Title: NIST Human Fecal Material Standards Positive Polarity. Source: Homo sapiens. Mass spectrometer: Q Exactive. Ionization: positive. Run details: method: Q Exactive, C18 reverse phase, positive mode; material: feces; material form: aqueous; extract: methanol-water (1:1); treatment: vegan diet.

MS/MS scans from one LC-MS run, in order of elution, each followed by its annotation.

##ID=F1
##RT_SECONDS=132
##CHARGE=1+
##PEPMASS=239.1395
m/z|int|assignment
221.1291|100.0|C12H17N2O2+ loss of H2O
175.1236|30.8|C11H15N2+ loss of CH2O2 + H2O
239.1395|23.8|C12H19N2O3+ precursor
222.1326|13.0|
107.0608|6.7|C6H7N2+
139.1237|4.5|C8H15N2+
89.0600|4.4|
176.1267|3.9|
145.0323|3.5|
133.0865|2.4|
73.0115|2.2|
END
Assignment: C12H19N2O3+; most likely C12H18N2O3 as [M+H]+. No structure assigned. Class: Carboxylic acids and derivatives. (p = 0.98)

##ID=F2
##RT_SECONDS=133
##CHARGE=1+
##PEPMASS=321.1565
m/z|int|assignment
321.1566|100.0|C15H21N4O4+ precursor
203.0936|30.5|C10H11N4O+
221.1038|14.2|C10H13N4O2+
303.1465|7.1|C15H19N4O3+ loss of H2O
86.0967|5.0|C5H12N+
143.1185|4.8|C7H15N2O+
204.0968|3.0|
101.0600|2.8|C5H9O2+
84.0811|2.7|C5H10N+
70.0657|2.1|C4H8N+
129.1026|2.0|C6H13N2O+
72.0812|1.9|C4H10N+
150.0589|1.7|
55.0549|1.7|C4H7+
181.0980|1.6|C9H13N2O2+
56.0501|1.6|C3H6N+
222.1072|1.5|
134.0276|1.5|
135.0672|1.3|C6H7N4+
223.0755|1.2|
83.0496|1.1|
160.0761|1.1|
END
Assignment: Level 4: C15H20N4O4 | [M+H]+.

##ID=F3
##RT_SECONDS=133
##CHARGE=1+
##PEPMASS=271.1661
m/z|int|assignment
271.1659|100.0|C13H23N2O4+ precursor
58.0657|10.1|C3H8N+
182.0974|6.2|C13H12N+ loss of H11NO4
253.1555|5.1|C13H21N2O3+ loss of H2O
136.0765|4.6|C8H10NO+
86.0967|4.6|C5H12N+
154.0867|4.5|C8H12NO2+
84.0811|4.5|C5H10N+
123.1172|3.8|C9H15+
144.1024|3.1|C7H14NO2+
94.0653|2.9|C6H8N+
126.0919|2.8|C7H12NO+
70.0656|2.6|C4H8N+
101.0600|2.5|C5H9O2+
81.0703|2.3|C6H9+
225.1602|2.2|C12H21N2O2+ loss of CH2O2
72.0812|2.0|C4H10N+
129.1028|1.8|C6H13N2O+
182.1184|1.8|C10H16NO2+ loss of C3H7NO2
213.1971|1.7|
171.1135|1.7|C8H15N2O2+
90.0915|1.4|C4H12NO+
END
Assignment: Ion formula probably C13H23N2O4+. (p = 0.70)

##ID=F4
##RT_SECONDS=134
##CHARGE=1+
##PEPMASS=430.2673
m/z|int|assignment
143.1185|100.0|C7H15N2O+
86.0967|78.7|C5H12N+
171.1133|63.4|C8H15N2O2+
120.0449|50.8|C7H6NO+
72.0812|42.9|C4H10N+
228.1348|35.3|C10H18N3O3+
155.0708|34.8|C8H11O3+
70.0656|23.2|C4H8N+
313.2244|15.3|C15H29N4O3+
84.0811|14.1|C5H10N+
136.0763|11.3|C8H10NO+
157.1339|10.4|C8H17N2O+
129.1028|8.9|C6H13N2O+
203.1399|8.2|C9H19N2O3+
144.1217|7.3|
260.1610|7.2|C11H22N3O4+
341.2191|7.1|C16H29N4O4+ loss of C3H7NO2
201.1246|6.7|C9H17N2O3+
120.0813|6.5|C8H10N+
116.0710|6.1|C5H10NO2+
172.1166|5.6|
95.0494|5.3|C6H7O+
END
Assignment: C19H36N5O6+; most likely C19H35N5O6 as [M+H]+. No structure assigned. Class: Polypeptides. (p = 0.95)

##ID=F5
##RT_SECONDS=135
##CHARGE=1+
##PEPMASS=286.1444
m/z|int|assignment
286.1444|100.0|C17H20NO3+ precursor
186.0921|45.0|C12H12NO+
101.0600|14.9|C5H9O2+
86.0967|13.0|C5H12N+
55.0549|10.6|C4H7+
116.0711|9.5|C5H10NO2+
129.1028|8.9|
187.0955|7.4|
72.0812|6.8|C4H10N+
140.0714|4.5|C7H10NO2+
70.0656|4.5|C4H8N+
143.1184|4.2|
148.0762|3.5|C9H10NO+
84.0812|2.8|C5H10N+
83.0494|2.5|C5H7O+
122.0604|2.4|C7H8NO+
128.0710|2.3|C6H10NO2+
132.1024|2.0|C6H14NO2+
150.0918|1.9|C9H12NO+
157.0977|1.7|
69.0703|1.5|
59.0497|1.4|
END
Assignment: The ion is C17H20NO3+. (p = 1.00)

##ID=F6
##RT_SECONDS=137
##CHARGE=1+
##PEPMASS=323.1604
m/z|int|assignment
198.1134|100.0|C10H16NO3+
164.0711|55.2|C9H10NO2+
154.0868|50.7|C8H12NO2+
136.0764|31.6|C8H10NO+
127.0395|29.3|C6H7O3+
182.0821|18.7|C9H12NO3+
323.1596|17.8|C16H23N2O5+ precursor
86.0968|13.4|C5H12N+
207.1137|13.0|C11H15N2O2+
307.1665|12.9|
70.0656|12.2|C4H8N+
142.0869|11.0|C7H12NO2+
84.0810|10.7|C5H10N+
152.1075|10.4|C9H14NO+
120.0813|9.0|C8H10N+
180.1028|8.8|C10H14NO2+
72.0813|8.4|C4H10N+
305.1512|7.5|C16H21N2O4+ loss of H2O
130.0869|7.2|C6H12NO2+
101.0601|7.1|C5H9O2+
129.1028|6.8|C6H13N2O+
165.0746|6.4|
END
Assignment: Ion formula probably C16H23N2O5+. (p = 0.86)

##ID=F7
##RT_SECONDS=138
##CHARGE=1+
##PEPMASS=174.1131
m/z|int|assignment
156.1024|100.0|C8H14NO2+ loss of H2O
86.0967|77.6|C5H12N+ loss of C3H4O3
128.1075|37.4|C7H14NO+ loss of CH2O2
132.1027|14.5|C6H14NO2+ loss of C2H2O
106.9924|13.3|
174.1131|11.6|C8H16NO3+ precursor
157.1059|10.9|
69.0703|10.8|C5H9+
72.0812|8.5|C4H10N+
95.0858|7.7|C7H11+ loss of CH5NO3
125.0030|6.8|
97.0652|6.6|C6H9O+ loss of C2H7NO2
139.0760|6.2|C8H11O2+ loss of H2O + NH3
126.0918|6.1|C7H12NO+ loss of CH4O2
130.0659|5.6|
158.0030|4.8|
138.0921|3.8|
114.0917|3.4|
110.0969|3.2|
129.1111|3.1|
87.1001|3.1|
139.0954|2.7|
END
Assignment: C8H16NO3+; most likely C8H15NO3 as [M+H]+. No structure assigned. (p = 0.97).
Possible structures for C8H15NO3 [M+H]+ (probability): 0.08 N-acetyl-l-leucine, CC(=O)NC(CC(C)C)C(=O)O; 0.04 acetyl (2S,3S)-2-amino-3-methylpentanoate, CCC(C)C(N)C(=O)OC(C)=O; 0.04 N-Acetyl-allo-isoleucine, CCC(C)C(NC(C)=O)C(=O)O; 0.03 N-acetyl-d-norleucine, CCCCC(NC(C)=O)C(=O)O; 0.81 none of these

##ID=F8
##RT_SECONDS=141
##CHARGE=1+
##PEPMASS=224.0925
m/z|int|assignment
164.0710|100.0|C9H10NO2+ loss of C2H4O2
182.0820|58.5|C9H12NO3+ loss of C2H2O
122.0605|37.6|C7H8NO+
165.0746|11.6|
224.0923|6.4|C11H14NO4+ precursor
183.0852|5.4|
206.0819|5.1|C11H12NO3+ loss of H2O
125.0716|5.1|
207.1134|4.9|
159.0444|4.4|C10H7O2+ loss of CH7NO2
200.9734|3.7|
155.9753|3.5|
101.0601|3.2|
141.9591|3.2|
179.1186|3.1|
208.0613|3.0|
113.9641|2.7|
161.0966|2.6|
55.0549|2.6|
126.0555|2.5|
137.9649|2.4|
177.9572|2.2|
END
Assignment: The ion is C11H14NO4+. Class: Phenylpropanoic acids. (p = 1.00)
